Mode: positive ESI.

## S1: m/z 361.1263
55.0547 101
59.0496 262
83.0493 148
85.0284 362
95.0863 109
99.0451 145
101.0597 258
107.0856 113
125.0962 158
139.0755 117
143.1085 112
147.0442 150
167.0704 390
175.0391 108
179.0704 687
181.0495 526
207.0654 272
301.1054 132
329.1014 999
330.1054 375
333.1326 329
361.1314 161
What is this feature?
Ion C19H21O7+, likely [M+H]+ of C19H20O7; structure open. (p = 0.96). Elutes at 3.3 min.
Peak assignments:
  361.1314: C19H21O7+ precursor
  333.1326: C18H21O6+ (loss of CO)
  329.1014: C18H17O6+ (loss of CH4O)
  301.1054: C17H17O5+ (loss of C2H4O2)
  207.0654: C11H11O4+
  181.0495: C9H9O4+
  179.0704: C10H11O3+
  175.0391: C10H7O3+
  167.0704: C9H11O3+
  147.0442: C9H7O2+
  139.0755: C8H11O2+
  125.0962: C8H13O+
  107.0856: C8H11+
  101.0597: C5H9O2+
  99.0451: C5H7O2+
  95.0863: C7H11+
  85.0284: C4H5O2+
  83.0493: C5H7O+
  59.0496: C3H7O+
  55.0547: C4H7+

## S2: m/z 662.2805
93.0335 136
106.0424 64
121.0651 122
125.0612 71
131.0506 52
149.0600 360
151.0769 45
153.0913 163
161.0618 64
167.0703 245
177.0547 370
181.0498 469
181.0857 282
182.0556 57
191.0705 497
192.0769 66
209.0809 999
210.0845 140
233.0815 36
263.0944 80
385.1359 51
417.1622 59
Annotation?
Ion C33H44NO13+, likely [M+NH4]+ of C33H40O13; structure open. (p = 1.00). Elutes at 3.4 min.
Peak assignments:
  417.1622: C15H29O13+
  385.1359: C14H25O12+
  209.0809: C11H13O4+
  191.0705: C11H11O3+
  181.0857: C10H13O3+
  181.0498: C9H9O4+
  177.0547: C10H9O3+
  167.0703: C9H11O3+
  153.0913: C9H13O2+
  149.0600: C9H9O2+
  121.0651: C8H9O+
  93.0335: C6H5O+

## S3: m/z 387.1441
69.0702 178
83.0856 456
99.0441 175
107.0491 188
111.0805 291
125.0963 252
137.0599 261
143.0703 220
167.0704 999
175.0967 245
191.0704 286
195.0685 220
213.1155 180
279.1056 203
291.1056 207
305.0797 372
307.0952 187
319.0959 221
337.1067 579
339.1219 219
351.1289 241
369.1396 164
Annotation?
The ion is C21H23O7+. (p = 1.00). Elutes at 3.4 min.
Peak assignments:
  339.1219: C20H19O5+ (loss of CH4O2)
  337.1067: C20H17O5+ (loss of CH6O2)
  319.0959: C20H15O4+ (loss of CH8O3)
  307.0952: C19H15O4+ (loss of C2H8O3)
  305.0797: C19H13O4+ (loss of C2H10O3)
  191.0704: C11H11O3+
  175.0967: C8H15O4+
  167.0704: C9H11O3+
  143.0703: C7H11O3+
  137.0599: C8H9O2+
  125.0963: C8H13O+
  111.0805: C7H11O+
  107.0491: C7H7O+
  99.0441: C5H7O2+
  83.0856: C6H11+
  69.0702: C5H9+

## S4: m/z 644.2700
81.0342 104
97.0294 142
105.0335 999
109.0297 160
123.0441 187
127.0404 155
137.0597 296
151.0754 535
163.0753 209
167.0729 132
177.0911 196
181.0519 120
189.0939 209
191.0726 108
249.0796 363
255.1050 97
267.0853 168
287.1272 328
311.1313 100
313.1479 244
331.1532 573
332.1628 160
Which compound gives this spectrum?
The ion is C33H42NO12+. Likely class: 2-arylbenzofuran flavonoids. (p = 0.99). Elutes at 3.4 min.
Peak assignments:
  332.1628: C22H22NO2+
  331.1532: C19H23O5+
  313.1479: C12H25O9+
  287.1272: C17H19O4+
  267.0853: C13H15O6+
  249.0796: C16H11NO2+•
  191.0726: C14H9N+•
  181.0519: C12H7NO+•
  177.0911: C11H13O2+
  167.0729: C12H9N+•
  163.0753: C10H11O2+
  151.0754: C9H11O2+
  137.0597: C8H9O2+
  123.0441: C7H7O2+
  105.0335: C7H5O+
  97.0294: C5H5O2+
  81.0342: C5H5O+

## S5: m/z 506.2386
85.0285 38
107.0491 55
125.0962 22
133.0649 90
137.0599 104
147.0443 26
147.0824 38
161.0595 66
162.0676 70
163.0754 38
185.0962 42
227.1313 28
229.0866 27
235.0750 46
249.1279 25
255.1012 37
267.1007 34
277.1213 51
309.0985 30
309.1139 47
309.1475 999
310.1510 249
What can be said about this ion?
Ion C26H36NO9+, likely [M+NH4]+ of C26H32O9; structure open. (p = 0.96). Elutes at 3.5 min.
Peak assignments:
  309.1475: C20H21O3+
  277.1213: C19H17O2+
  235.0750: C16H11O2+
  185.0962: C13H13O+
  161.0595: C10H9O2+
  137.0599: C8H9O2+
  133.0649: C9H9O+
  107.0491: C7H7O+

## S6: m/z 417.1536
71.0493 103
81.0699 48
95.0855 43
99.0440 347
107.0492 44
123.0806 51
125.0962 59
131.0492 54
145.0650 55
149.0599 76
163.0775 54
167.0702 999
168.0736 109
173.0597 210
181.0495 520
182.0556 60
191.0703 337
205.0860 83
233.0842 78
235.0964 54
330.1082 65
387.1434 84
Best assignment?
The ion is C22H25O8+. (p = 0.96). Elutes at 3.5 min.
Peak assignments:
  387.1434: C21H23O7+ (loss of CH2O)
  235.0964: C13H15O4+
  205.0860: C12H13O3+
  191.0703: C11H11O3+
  181.0495: C9H9O4+
  173.0597: C11H9O2+
  167.0702: C9H11O3+
  149.0599: C9H9O2+
  145.0650: C10H9O+
  131.0492: C9H7O+
  125.0962: C8H13O+
  123.0806: C8H11O+
  107.0492: C7H7O+
  99.0440: C5H7O2+
  95.0855: C7H11+
  81.0699: C6H9+
  71.0493: C4H7O+

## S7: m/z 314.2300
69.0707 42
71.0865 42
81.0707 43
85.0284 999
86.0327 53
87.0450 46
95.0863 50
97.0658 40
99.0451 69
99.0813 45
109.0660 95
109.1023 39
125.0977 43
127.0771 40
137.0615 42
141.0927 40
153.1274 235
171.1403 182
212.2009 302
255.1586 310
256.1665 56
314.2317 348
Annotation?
The ion is C17H32NO4+. Likely class: Fatty Acyls. (p = 1.00). Elutes at 3.6 min.
Peak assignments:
  314.2317: C17H32NO4+ precursor
  255.1586: C14H23O4+ (loss of C3H9N)
  212.2009: C13H26NO+
  153.1274: C10H17O+
  109.0660: C7H9O+
  99.0813: C6H11O+
  99.0451: C5H7O2+
  95.0863: C7H11+
  87.0450: C4H7O2+
  85.0284: C4H5O2+
  81.0707: C6H9+
  71.0865: C5H11+
  69.0707: C5H9+

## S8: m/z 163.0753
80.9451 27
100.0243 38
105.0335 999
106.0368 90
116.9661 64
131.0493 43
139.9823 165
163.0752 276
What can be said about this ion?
The ion is C10H11O2+. (p = 1.00). Elutes at 3.6 min.
Candidates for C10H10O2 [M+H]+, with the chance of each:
  0.25 Allyl benzoate, C=CCOC(=O)c1ccccc1
  0.17 Benzoylacetone, CC(=O)CC(=O)c1ccccc1
  0.58 other
Peak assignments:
  163.0752: C10H11O2+ precursor
  131.0493: C9H7O+ (loss of CH4O)
  105.0335: C7H5O+ (loss of C3H6O)

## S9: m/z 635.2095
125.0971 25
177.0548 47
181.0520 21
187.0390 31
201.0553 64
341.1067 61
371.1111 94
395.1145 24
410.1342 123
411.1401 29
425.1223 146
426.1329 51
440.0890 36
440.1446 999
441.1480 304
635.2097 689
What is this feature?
Ion C32H36NaO12+, likely [M+Na]+ of C32H36O12; structure open. Likely class: Furanoid lignans. (p = 0.96). Elutes at 3.6 min.
Candidates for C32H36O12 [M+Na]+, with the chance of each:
  0.16 COc1cc(C(=O)C(CO)Oc2c(OC)cc(C3OCC4C(c5cc(OC)c(O)c(OC)c5)OCC34)cc2OC)ccc1O (in silico)
  0.84 other
Peak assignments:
  635.2097: C32H36NaO12+ precursor
  201.0553: C12H9O3+
  177.0548: C10H9O3+

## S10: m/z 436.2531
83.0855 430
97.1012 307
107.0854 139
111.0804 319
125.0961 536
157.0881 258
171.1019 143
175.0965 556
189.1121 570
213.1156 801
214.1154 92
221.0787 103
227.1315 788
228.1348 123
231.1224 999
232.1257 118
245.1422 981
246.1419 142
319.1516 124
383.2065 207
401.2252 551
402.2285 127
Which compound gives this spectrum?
The ion is C20H38NO9+. (p = 0.99). Elutes at 3.6 min.
Peak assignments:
  383.2065: C20H31O7+ (loss of 2 H2O + NH3)
  319.1516: C18H23O5+
  231.1224: C11H19O5+
  227.1315: C15H17NO+•
  213.1156: C14H15NO+•
  189.1121: C9H17O4+
  175.0965: C8H15O4+
  171.1019: C9H15O3+
  157.0881: C11H11N+•
  125.0961: C8H13O+
  111.0804: C7H11O+
  107.0854: C8H11+
  97.1012: C7H13+
  83.0855: C6H11+

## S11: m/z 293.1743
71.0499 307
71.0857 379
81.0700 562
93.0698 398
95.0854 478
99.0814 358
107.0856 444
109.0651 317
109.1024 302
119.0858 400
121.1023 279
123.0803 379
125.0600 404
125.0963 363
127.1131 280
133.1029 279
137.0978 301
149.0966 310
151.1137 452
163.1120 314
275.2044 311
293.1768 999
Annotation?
The ion is C17H25O4+. (p = 0.98). Elutes at 3.8 min.
Peak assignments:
  293.1768: C17H25O4+ precursor
  163.1120: C11H15O+
  149.0966: C10H13O+
  125.0963: C8H13O+
  125.0600: C7H9O2+
  123.0803: C8H11O+
  121.1023: C9H13+
  119.0858: C9H11+
  109.1024: C8H13+
  109.0651: C7H9O+
  107.0856: C8H11+
  99.0814: C6H11O+
  95.0854: C7H11+
  93.0698: C7H9+
  81.0700: C6H9+
  71.0857: C5H11+
  71.0499: C4H7O+

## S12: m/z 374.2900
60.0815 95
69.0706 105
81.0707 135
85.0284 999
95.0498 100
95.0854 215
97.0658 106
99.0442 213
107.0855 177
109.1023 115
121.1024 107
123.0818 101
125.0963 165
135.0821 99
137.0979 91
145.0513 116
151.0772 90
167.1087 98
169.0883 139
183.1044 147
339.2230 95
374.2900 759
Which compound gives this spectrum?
Fragments are those of a acylcarnitine. Mass fits CAR 13:0;O, C20H39NO5, as [M+H]+. Elutes at 4.0 min.
Peak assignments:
  374.2900: C20H40NO5+ precursor
  125.0963: C8H13O+
  121.1024: C9H13+
  109.1023: C8H13+
  107.0855: C8H11+
  99.0442: C5H7O2+
  97.0658: C6H9O+
  95.0854: C7H11+
  95.0498: C6H7O+
  85.0284: C4H5O2+
  81.0707: C6H9+
  69.0706: C5H9+
  60.0815: C3H10N+

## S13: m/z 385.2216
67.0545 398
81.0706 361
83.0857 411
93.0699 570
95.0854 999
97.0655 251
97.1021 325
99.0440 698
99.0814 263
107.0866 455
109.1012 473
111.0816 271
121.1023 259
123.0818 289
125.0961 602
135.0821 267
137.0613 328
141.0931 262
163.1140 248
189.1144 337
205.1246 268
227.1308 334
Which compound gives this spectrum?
The ion is C20H33O7+. This ion alone may not settle the call. (p = 0.92). Elutes at 4.0 min.
Peak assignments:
  125.0961: C8H13O+
  121.1023: C9H13+
  111.0816: C7H11O+
  109.1012: C8H13+
  107.0866: C8H11+
  99.0814: C6H11O+
  99.0440: C5H7O2+
  97.1021: C7H13+
  97.0655: C6H9O+
  95.0854: C7H11+
  93.0699: C7H9+
  83.0857: C6H11+
  81.0706: C6H9+
  67.0545: C5H7+

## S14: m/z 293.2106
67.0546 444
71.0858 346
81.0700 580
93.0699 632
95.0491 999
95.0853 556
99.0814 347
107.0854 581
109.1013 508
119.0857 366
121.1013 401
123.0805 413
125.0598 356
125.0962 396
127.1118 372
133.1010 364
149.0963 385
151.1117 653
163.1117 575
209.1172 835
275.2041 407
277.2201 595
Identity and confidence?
No confident match or formula. Elutes at 4.0 min.

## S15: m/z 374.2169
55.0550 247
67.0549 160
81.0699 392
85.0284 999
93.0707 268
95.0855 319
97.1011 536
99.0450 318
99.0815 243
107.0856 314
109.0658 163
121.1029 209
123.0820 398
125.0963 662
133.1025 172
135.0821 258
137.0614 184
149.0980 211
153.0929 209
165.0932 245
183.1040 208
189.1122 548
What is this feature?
The ion is C18H32NO7+. (p = 0.92). Elutes at 4.0 min.
Peak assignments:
  189.1122: C9H17O4+
  183.1040: C13H13N+•
  125.0963: C8H13O+
  109.0658: C7H9O+
  107.0856: C8H11+
  99.0815: C6H11O+
  99.0450: C5H7O2+
  97.1011: C7H13+
  95.0855: C7H11+
  93.0707: C7H9+
  85.0284: C4H5O2+
  81.0699: C6H9+
  67.0549: C5H7+
  55.0550: C4H7+

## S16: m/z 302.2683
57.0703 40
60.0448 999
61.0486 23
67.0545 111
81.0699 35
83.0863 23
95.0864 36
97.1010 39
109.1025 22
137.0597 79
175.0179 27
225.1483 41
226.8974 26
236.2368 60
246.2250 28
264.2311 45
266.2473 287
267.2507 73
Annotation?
Ion C17H36NO3+, likely [M+H]+ of C17H35NO3; structure open. (p = 0.94). Elutes at 4.0 min.
Candidates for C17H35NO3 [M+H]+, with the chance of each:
  0.08 2-dodecyl-5-(hydroxymethyl)pyrrolidine-3,4-diol, CCCCCCCCCCCCC1NC(CO)C(O)C1O
  0.07 CCC(O)CCCCCCCCC1CCC(O)C(CO)N1 (in silico)
  0.04 2-(hydroxymethyl)-6-undecylpiperidine-3,4-diol, CCCCCCCCCCCC1CC(O)C(O)C(CO)N1
  0.81 other
Peak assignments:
  266.2473: C17H32NO+ (loss of 2 H2O)
  236.2368: C16H30N+ (loss of CH6O3)
  67.0545: C5H7+
  60.0448: C2H6NO+
  57.0703: C4H9+

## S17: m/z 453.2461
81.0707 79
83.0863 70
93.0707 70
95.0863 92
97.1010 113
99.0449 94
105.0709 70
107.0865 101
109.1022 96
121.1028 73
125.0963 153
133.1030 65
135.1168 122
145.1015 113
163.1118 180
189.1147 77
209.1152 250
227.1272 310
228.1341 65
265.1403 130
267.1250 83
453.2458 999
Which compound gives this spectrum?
The ion is C22H38NaO8+. This ion alone may not settle the call. (p = 0.93). Elutes at 4.3 min.
Peak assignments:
  453.2458: C22H38NaO8+ precursor
  265.1403: C13H22NaO4+
  227.1272: C12H19O4+
  209.1152: C10H18NaO3+
  163.1118: C11H15O+
  145.1015: C11H13+
  135.1168: C10H15+
  125.0963: C8H13O+
  109.1022: C8H13+
  107.0865: C8H11+
  105.0709: C8H9+
  99.0449: C5H7O2+
  97.1010: C7H13+
  95.0863: C7H11+
  93.0707: C7H9+
  83.0863: C6H11+
  81.0707: C6H9+

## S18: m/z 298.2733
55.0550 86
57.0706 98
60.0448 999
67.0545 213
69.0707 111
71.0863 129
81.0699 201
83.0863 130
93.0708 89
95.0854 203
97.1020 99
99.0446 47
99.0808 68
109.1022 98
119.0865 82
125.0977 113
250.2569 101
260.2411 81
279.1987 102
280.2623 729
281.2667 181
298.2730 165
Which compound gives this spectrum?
The ion is C18H36NO2+. (p = 0.99). Elutes at 4.3 min.
Peak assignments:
  298.2730: C18H36NO2+ precursor
  280.2623: C18H34NO+ (loss of H2O)
  119.0865: C9H11+
  109.1022: C8H13+
  99.0808: C6H11O+
  99.0446: C5H7O2+
  97.1020: C7H13+
  95.0854: C7H11+
  93.0708: C7H9+
  83.0863: C6H11+
  81.0699: C6H9+
  71.0863: C5H11+
  69.0707: C5H9+
  67.0545: C5H7+
  60.0448: C2H6NO+
  57.0706: C4H9+
  55.0550: C4H7+

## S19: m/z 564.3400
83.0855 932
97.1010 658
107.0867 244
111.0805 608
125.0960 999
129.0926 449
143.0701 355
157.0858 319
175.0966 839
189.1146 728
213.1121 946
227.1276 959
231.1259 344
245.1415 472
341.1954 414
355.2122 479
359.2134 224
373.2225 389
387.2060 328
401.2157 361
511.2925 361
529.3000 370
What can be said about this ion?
The ion is C27H50NO11+. (p = 1.00). Elutes at 4.3 min.
Peak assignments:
  529.3000: C27H45O10+ (loss of H2O + NH3)
  511.2925: C27H43O9+ (loss of 2 H2O + NH3)
  401.2157: C20H33O8+
  373.2225: C19H33O7+
  355.2122: C19H31O6+
  341.1954: C18H29O6+
  245.1415: C15H19NO2+•
  231.1259: C14H17NO2+•
  227.1276: C12H19O4+
  213.1121: C11H17O4+
  189.1146: C12H15NO+•
  175.0966: C8H15O4+
  157.0858: C8H13O3+
  143.0701: C7H11O3+
  125.0960: C8H13O+
  111.0805: C7H11O+
  107.0867: C8H11+
  97.1010: C7H13+
  83.0855: C6H11+

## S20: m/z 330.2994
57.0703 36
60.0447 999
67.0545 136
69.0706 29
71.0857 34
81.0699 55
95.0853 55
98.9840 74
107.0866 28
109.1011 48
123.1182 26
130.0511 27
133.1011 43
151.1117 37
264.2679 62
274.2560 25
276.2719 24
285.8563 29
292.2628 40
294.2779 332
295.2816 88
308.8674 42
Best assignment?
Ion C19H40NO3+, likely [M+H]+ of C19H39NO3; structure open. (p = 0.93). Elutes at 4.5 min.
Candidates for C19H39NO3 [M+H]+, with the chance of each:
  0.06 Penaresidin A, CCC(C)C(O)CCCCCCCCCCC1NC(CO)C1O
  0.04 CCC(C)CC(O)CCCCCCCCCC1NC(CO)C1O
  0.90 other
Peak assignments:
  294.2779: C19H36NO+ (loss of 2 H2O)
  264.2679: C18H34N+ (loss of CH6O3)
  133.1011: C10H13+
  109.1011: C8H13+
  95.0853: C7H11+
  81.0699: C6H9+
  67.0545: C5H7+
  60.0447: C2H6NO+

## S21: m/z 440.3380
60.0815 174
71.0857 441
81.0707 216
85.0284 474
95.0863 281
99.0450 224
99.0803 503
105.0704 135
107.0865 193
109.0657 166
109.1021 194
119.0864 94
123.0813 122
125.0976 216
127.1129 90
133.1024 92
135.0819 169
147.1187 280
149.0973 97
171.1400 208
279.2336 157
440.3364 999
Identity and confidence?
Fragments are those of a acylcarnitine. Mass fits CAR 18:2;O, C25H45NO5, as [M+H]+. Only the carbons, unsaturation and extra oxygens of the chain are known. Elutes at 4.6 min.
Peak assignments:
  440.3364: C25H46NO5+ precursor
  279.2336: C18H31O2+
  149.0973: C10H13O+
  133.1024: C10H13+
  127.1129: C8H15O+
  123.0813: C8H11O+
  119.0864: C9H11+
  109.1021: C8H13+
  109.0657: C7H9O+
  107.0865: C8H11+
  105.0704: C8H9+
  99.0803: C6H11O+
  99.0450: C5H7O2+
  95.0863: C7H11+
  85.0284: C4H5O2+
  81.0707: C6H9+
  71.0857: C5H11+
  60.0815: C3H10N+

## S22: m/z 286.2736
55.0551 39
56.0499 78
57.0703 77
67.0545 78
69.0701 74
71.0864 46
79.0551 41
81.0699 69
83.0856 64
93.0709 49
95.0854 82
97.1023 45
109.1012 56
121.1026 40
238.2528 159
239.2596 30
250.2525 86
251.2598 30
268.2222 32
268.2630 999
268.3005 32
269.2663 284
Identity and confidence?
Ion C17H36NO2+, likely [M+H]+ of C17H35NO2; structure open. Likely class: Organooxygen compounds. (p = 0.95). Elutes at 4.6 min.
Peak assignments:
  268.2630: C17H34NO+ (loss of H2O)
  250.2525: C17H32N+ (loss of 2 H2O)
  238.2528: C16H32N+ (loss of CH4O2)
  109.1012: C8H13+
  97.1023: C7H13+
  95.0854: C7H11+
  93.0709: C7H9+
  83.0856: C6H11+
  81.0699: C6H9+
  79.0551: C6H7+
  71.0864: C5H11+
  69.0701: C5H9+
  67.0545: C5H7+
  57.0703: C4H9+
  56.0499: C3H6N+

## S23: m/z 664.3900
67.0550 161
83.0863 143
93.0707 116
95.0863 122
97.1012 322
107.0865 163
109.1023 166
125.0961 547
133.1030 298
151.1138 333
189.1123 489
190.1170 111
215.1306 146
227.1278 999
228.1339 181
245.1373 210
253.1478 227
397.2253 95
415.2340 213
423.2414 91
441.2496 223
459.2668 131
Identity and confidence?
The ion is C32H58NO13+. (p = 0.99). Elutes at 4.7 min.
Peak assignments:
  441.2496: C23H37O8+
  415.2340: C21H35O8+
  253.1478: C17H19NO+•
  245.1373: C12H21O5+
  227.1278: C12H19O4+
  215.1306: C14H17NO+•
  189.1123: C9H17O4+
  125.0961: C8H13O+
  109.1023: C8H13+
  107.0865: C8H11+
  97.1012: C7H13+
  95.0863: C7H11+
  93.0707: C7H9+
  83.0863: C6H11+
  67.0550: C5H7+

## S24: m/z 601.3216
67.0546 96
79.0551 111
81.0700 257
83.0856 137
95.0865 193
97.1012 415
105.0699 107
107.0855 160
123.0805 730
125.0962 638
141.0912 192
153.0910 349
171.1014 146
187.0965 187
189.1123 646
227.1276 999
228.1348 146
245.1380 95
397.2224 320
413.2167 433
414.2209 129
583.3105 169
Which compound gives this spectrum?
Ion C30H49O12+, likely [M+H]+ of C30H48O12; structure open. (p = 0.93). Elutes at 4.7 min.
Peak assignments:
  583.3105: C30H47O11+ (loss of H2O)
  413.2167: C21H33O8+
  397.2224: C21H33O7+
  245.1380: C12H21O5+
  227.1276: C12H19O4+
  189.1123: C9H17O4+
  187.0965: C9H15O4+
  171.1014: C9H15O3+
  153.0910: C9H13O2+
  141.0912: C8H13O2+
  125.0962: C8H13O+
  123.0805: C8H11O+
  107.0855: C8H11+
  105.0699: C8H9+
  97.1012: C7H13+
  95.0865: C7H11+
  83.0856: C6H11+
  81.0700: C6H9+
  79.0551: C6H7+
  67.0546: C5H7+

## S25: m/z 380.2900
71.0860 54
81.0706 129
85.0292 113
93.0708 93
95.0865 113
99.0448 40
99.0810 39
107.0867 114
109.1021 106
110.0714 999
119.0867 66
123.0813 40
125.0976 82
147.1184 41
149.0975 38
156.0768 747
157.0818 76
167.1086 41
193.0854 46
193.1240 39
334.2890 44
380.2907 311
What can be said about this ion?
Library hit: CCCCCCCCCCCCCCC(=O)NC(Cc1c[nH]cn1)C(=O)O; C21H37N3O3; [M+H]+. Chain, branch and double-bond positions are not determined. Elutes at 4.7 min.
Peak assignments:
  380.2907: C21H38N3O3+ precursor
  156.0768: C6H10N3O2+
  123.0813: C8H11O+
  119.0867: C9H11+
  110.0714: C5H8N3+
  109.1021: C8H13+
  107.0867: C8H11+
  99.0810: C6H11O+
  99.0448: C5H7O2+
  95.0865: C7H11+
  93.0708: C7H9+
  81.0706: C6H9+

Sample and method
Species: Homo sapiens
Acquired on: Q Exactive
Study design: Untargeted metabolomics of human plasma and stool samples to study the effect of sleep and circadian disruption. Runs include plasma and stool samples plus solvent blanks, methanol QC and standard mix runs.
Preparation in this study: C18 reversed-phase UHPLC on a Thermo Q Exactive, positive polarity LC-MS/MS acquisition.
Method: C18 RP-UHPLC, positive mode, Q Exactive
Material: feces
Dataset: ONR HumanStudy
Repository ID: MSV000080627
